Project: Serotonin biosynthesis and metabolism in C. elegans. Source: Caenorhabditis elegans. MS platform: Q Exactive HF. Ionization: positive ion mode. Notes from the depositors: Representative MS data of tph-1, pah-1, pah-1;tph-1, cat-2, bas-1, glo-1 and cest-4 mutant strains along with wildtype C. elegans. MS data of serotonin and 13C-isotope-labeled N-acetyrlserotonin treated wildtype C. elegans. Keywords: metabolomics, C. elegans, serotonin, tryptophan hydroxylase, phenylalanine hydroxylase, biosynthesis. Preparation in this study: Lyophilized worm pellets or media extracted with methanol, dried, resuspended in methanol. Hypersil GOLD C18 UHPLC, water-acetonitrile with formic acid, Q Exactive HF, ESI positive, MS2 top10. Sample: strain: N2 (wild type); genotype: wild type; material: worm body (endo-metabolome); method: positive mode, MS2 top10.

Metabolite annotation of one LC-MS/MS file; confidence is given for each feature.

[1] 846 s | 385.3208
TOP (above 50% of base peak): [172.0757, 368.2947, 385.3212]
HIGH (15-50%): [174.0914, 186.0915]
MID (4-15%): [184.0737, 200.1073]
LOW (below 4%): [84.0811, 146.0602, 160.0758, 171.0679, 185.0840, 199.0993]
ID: The ion is C25H41N2O+. Confidence 0.92.
Possible structures for C25H40N2O [M+H]+ (probability): 8% CCCCCCCCCCCCCCC1NCCc2c1[nH]c1ccc(O)cc21 (in silico); 4% CCCCCCCCCCCCC=CCNCCc1c[nH]c2ccc(O)cc12 (in silico); 88% other
Fragment ions: 146.0602 C9H8NO+; 172.0757 C11H10NO+; 174.0914 C11H12NO+; 186.0915 C12H12NO+ (C13H29N lost); 200.1073 C13H14NO+ (C12H27N lost); 368.2947 C25H38NO+ (NH3 lost); 385.3212 precursor

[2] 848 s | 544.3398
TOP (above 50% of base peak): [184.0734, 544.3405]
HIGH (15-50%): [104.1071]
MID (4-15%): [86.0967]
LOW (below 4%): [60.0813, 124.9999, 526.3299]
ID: Fragments are those of a lysophosphatidylcholine. Mass fits LPC 20:4, C28H50NO7P, as [M+H]+.
Fragment ions: 86.0967 C5H12N+; 104.1071 C5H14NO+; 184.0734 C5H15NO4P+; 544.3405 precursor

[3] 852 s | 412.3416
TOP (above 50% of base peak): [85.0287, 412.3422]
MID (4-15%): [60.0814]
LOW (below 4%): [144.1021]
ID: Level 3: CAR 17:1 | C24H45NO4 | [M+H]+. The chain is known only by its carbons and double bonds.
Fragment ions: 60.0814 C3H10N+; 85.0287 C4H5O2+; 412.3422 precursor
